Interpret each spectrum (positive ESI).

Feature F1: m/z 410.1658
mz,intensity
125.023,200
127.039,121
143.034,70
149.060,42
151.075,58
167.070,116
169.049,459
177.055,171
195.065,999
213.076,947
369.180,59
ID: Likely formula C16H24O11 ([M+NH4]+, ion C16H28NO11+). Estimated probability 0.99. Eluted at 135 s.
Peak formulas, by exact mass: 213.076 C10H13O5+ | 195.065 C10H11O4+ | 177.055 C10H9O3+ | 169.049 C8H9O4+ | 167.070 C9H11O3+ | 151.075 C9H11O2+ | 149.060 C9H9O2+ | 143.034 C6H7O4+ | 127.039 C6H7O3+ | 125.023 C6H5O3+
Chance of each structure for C16H24O11 [M+NH4]+: CC1OC(O)CC2C(C(=O)O)=COC(OC3OC(CO)C(O)C(O)C3O)C12 (in silico) (0.14) | CC(O)C1C(OC2OC(CO)C(O)C(O)C2O)OC=C2C(=O)OC(O)CC21 (in silico) (0.03) | something else (0.83)

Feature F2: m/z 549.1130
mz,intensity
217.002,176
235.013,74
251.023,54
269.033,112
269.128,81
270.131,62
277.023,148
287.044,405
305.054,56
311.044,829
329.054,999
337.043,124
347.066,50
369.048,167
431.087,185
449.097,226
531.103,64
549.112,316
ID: Formula only (level 4): C17H18F2N8O11, [M+H]+. Eluted at 135 s.
Peak formulas, by exact mass: 549.112 C17H19F2N8O11+ (precursor) | 531.103 C17H17F2N8O10+ (loss of H2O) | 329.054 C8H11F2N4O8+ | 311.044 C8H9F2N4O7+

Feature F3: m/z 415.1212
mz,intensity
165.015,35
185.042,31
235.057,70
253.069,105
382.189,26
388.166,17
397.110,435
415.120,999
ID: Likely formula C16H24O11 ([M+Na]+, ion C16H24NaO11+). Estimated probability 0.99. Eluted at 138 s.
Peak formulas, by exact mass: 415.120 C16H24NaO11+ (precursor) | 397.110 C16H22NaO10+ (loss of H2O) | 253.069 C10H14NaO6+ | 235.057 C10H12NaO5+ | 185.042 C6H10NaO5+ | 165.015 C6H6NaO4+

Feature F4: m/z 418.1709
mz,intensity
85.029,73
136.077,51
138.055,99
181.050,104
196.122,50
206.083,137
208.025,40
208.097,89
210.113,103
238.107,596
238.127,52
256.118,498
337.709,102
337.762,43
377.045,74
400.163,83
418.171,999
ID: Composition C18H28NO10+; not identified further. Estimated probability 1.00. Eluted at 155 s.
Peak formulas, by exact mass: 418.171 C18H28NO10+ (precursor) | 256.118 C12H18NO5+ | 238.107 C12H16NO4+ | 210.113 C11H16NO3+ | 208.097 C11H14NO3+ | 181.050 C9H9O4+ | 138.055 C7H8NO2+ | 85.029 C4H5O2+

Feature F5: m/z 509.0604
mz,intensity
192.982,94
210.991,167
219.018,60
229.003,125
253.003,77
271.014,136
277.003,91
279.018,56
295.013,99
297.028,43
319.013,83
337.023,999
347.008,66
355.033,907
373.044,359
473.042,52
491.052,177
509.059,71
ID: Formula only (level 4): ion C17H11F2N8O9+; adduct uncertain. Eluted at 181 s.
Peak formulas, by exact mass: 509.059 C17H11F2N8O9+ (precursor) | 491.052 C17H9F2N8O8+ (loss of H2O)

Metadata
Organism: Phyla scaberrima
Mass spectrometer: Orbitrap Fusion
This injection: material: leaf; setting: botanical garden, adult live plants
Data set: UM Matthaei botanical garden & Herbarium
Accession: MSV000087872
